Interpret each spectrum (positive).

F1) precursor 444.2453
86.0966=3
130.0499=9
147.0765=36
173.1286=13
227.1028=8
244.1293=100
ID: Likely formula C19H33N5O7 ([M+H]+, ion C19H34N5O7+). (p = 0.99). RT = 1.4 min.
Peaks:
244.1293: C10H18N3O4+
227.1028: C10H15N2O4+
173.1286: C8H17N2O2+
147.0765: C5H11N2O3+
130.0499: C5H8NO3+
Chance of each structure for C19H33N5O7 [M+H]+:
CCC(C)C(NC(=O)C(N)CO)C(=O)N1CCCC1C(=O)NC(CCC(N)=O)C(=O)O (in silico) 13%
CC(C)CC(NC(=O)C(N)CO)C(=O)N1CCCC1C(=O)NC(CCC(N)=O)C(=O)O (in silico) 6%
other 81%

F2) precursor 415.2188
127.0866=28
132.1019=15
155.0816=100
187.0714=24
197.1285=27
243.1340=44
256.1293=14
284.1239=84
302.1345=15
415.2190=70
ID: Likely formula C18H30N4O7 ([M+H]+, ion C18H31N4O7+). Class: Polypeptides. (p = 1.00). RT = 1.4 min.
Peaks:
415.2190: C18H31N4O7+ precursor
302.1345: C12H20N3O6+
284.1239: C12H18N3O5+
256.1293: C11H18N3O4+
243.1340: C11H19N2O4+
197.1285: C10H17N2O2+
187.0714: C7H11N2O4+
155.0816: C7H11N2O2+
132.1019: C6H14NO2+
127.0866: C6H11N2O+
Chance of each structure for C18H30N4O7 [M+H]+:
CC(C)CC(NC(=O)C(CCC(=O)O)NC(=O)CNC(=O)C1CCCN1)C(=O)O (in silico) 6%
CCC(C)C(NC(=O)C(CCC(=O)O)NC(=O)CNC(=O)C1CCCN1)C(=O)O (in silico) 5%
other 89%

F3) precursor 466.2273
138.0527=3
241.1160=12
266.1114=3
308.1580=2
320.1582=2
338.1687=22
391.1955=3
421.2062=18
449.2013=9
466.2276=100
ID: Likely formula C19H33N5O7 ([M+Na]+, ion C19H33N5NaO7+). (p = 0.97). RT = 1.5 min.
Peaks:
466.2276: C19H33N5NaO7+ precursor
449.2013: C19H30N4NaO7+
421.2062: C18H30N4NaO6+
391.1955: C17H28N4NaO5+
320.1582: C14H23N3NaO4+
308.1580: C13H23N3NaO4+
266.1114: C10H17N3NaO4+
241.1160: C9H18N2NaO4+
138.0527: C5H9NNaO2+

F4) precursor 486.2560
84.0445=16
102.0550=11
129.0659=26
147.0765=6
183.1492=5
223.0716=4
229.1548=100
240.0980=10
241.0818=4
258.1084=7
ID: The ion is C21H36N5O8+. (p = 0.97). RT = 1.5 min.
Peaks:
258.1084: C10H16N3O5+
241.0818: C10H13N2O5+
240.0980: C10H14N3O4+
229.1548: C11H21N2O3+
183.1492: C10H19N2O+
147.0765: C5H11N2O3+
129.0659: C5H9N2O2+
102.0550: C4H8NO2+
84.0445: C4H6NO+

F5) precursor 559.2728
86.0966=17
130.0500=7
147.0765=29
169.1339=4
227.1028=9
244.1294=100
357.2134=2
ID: The ion is C23H39N6O10+. Class: Polypeptides. (p = 0.99). RT = 1.5 min.
Peaks:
244.1294: C10H18N3O4+
227.1028: C10H15N2O4+
147.0765: C5H11N2O3+
130.0500: C5H8NO3+
86.0966: C5H12N+

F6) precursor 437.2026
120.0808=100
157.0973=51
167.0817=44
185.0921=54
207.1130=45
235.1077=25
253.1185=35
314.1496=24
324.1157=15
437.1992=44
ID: Likely formula C20H28N4O7 ([M+H]+, ion C20H29N4O7+). Class: Polypeptides. (p = 0.96). RT = 1.5 min.
Peaks:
437.1992: C20H29N4O7+ precursor
314.1496: C17H20N3O3+
253.1185: C12H17N2O4+
235.1077: C12H15N2O3+
207.1130: C11H15N2O2+
185.0921: C8H13N2O3+
167.0817: C8H11N2O2+
157.0973: C7H13N2O2+
120.0808: C8H10N+
Chance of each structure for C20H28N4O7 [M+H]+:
O=C(O)C(CO)NC(=O)C(Cc1ccccc1)NC(=O)C(CO)NC(=O)C1CCCN1 (in silico) 19%
other 81%

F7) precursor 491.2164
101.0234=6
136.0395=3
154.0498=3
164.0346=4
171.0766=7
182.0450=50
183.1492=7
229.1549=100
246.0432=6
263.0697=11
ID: The ion is C20H35N4O8S+. Class: Polypeptides. (p = 1.00). RT = 1.5 min.
Peaks:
246.0432: C9H12NO5S+
229.1549: C11H21N2O3+
183.1492: C10H19N2O+
182.0450: C8H8NO4+
171.0766: C7H11N2O3+
101.0234: C4H5O3+

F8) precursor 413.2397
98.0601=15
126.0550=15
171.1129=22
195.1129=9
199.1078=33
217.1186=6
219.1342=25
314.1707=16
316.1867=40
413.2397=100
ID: Likely formula C19H32N4O6 ([M+H]+, ion C19H33N4O6+). Class: Polypeptides. (p = 0.98). RT = 1.5 min.
Peaks:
413.2397: C19H33N4O6+ precursor
316.1867: C14H26N3O5+
314.1707: C14H24N3O5+
219.1342: C9H19N2O4+
217.1186: C9H17N2O4+
199.1078: C9H15N2O3+
195.1129: C10H15N2O2+
171.1129: C8H15N2O2+
126.0550: C6H8NO2+
98.0601: C5H8NO+
Chance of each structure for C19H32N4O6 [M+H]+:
CC(C)C(NC(=O)C(NC(=O)C1CCCN1C(=O)C1CCCN1)C(C)O)C(=O)O (in silico) 20%
other 80%

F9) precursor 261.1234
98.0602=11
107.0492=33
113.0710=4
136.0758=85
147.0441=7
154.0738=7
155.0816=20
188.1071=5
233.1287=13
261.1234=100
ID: [M+H]+ of cyclo(tyrosyl-prolyl) (C14H16N2O3); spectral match. O=C1C(Cc2ccc(O)cc2)N=C(O)C2CCCN12 Stereochemistry is not determined. Belongs to Organic acids and derivatives / Carboxylic acids and derivatives. RT = 1.5 min.
Peaks:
261.1234: C14H17N2O3+ precursor
233.1287: C13H17N2O2+
188.1071: C12H14NO+
155.0816: C7H11N2O2+ (piece *C1N=C(O)C2CCCN2C1=O)
147.0441: C9H7O2+
136.0758: C8H10NO+ tyrosine immonium
113.0710: C5H9N2O+
107.0492: C7H7O+ hydroxybenzyl
98.0602: C5H8NO+

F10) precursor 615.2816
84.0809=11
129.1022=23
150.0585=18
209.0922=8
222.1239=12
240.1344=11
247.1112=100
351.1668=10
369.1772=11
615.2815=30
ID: Likely formula C26H42N6O9S ([M+H]+, ion C26H43N6O9S+). Class: Polypeptides. (p = 0.96). RT = 1.6 min.
Peaks:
615.2815: C26H43N6O9S+ precursor
369.1772: C16H25N4O6+
351.1668: C16H23N4O5+
240.1344: C11H18N3O3+
222.1239: C11H16N3O2+
209.0922: C10H13N2O3+
150.0585: C5H12NO2S+
129.1022: C6H13N2O+
84.0809: C5H10N+
Chance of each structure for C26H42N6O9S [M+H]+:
CSCCC(NC(=O)C1CCCN1C(=O)C(CCC(=O)O)NC(=O)C(CCCCN)NC(=O)C1CCC(=O)N1)C(=O)O (in silico) 23%
other 77%

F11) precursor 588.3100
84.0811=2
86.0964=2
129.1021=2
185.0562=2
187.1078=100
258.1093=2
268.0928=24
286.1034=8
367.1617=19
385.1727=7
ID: No confident match or formula. RT = 1.6 min

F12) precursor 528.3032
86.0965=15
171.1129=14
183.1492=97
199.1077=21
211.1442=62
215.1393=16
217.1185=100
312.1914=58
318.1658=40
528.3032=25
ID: Likely formula C24H41N5O8 ([M+H]+, ion C24H42N5O8+). Class: Polypeptides. (p = 1.00). RT = 1.6 min.
Peaks:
528.3032: C24H42N5O8+ precursor
318.1658: C13H24N3O6+
312.1914: C15H26N3O4+
217.1185: C9H17N2O4+
215.1393: C10H19N2O3+
211.1442: C11H19N2O2+
199.1077: C9H15N2O3+
183.1492: C10H19N2O+
171.1129: C8H15N2O2+
86.0965: C5H12N+
Chance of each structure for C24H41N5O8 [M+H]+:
CC(C)CC(NC(=O)C1CCCN1)C(=O)NC(C(=O)N1CCCC1C(=O)NC(C(=O)O)C(C)O)C(C)O (in silico) 13%
CCC(C)C(NC(=O)C1CCCN1)C(=O)NC(C(=O)N1CCCC1C(=O)NC(C(=O)O)C(C)O)C(C)O (in silico) 5%
other 82%

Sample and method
Listed for the study as a whole: Pseudomonas, Bacillus
Mass spectrometer: Q Exactive
Sample metadata: medium: LB; time: 96 hours
Dataset: Pseud Bac timecourse
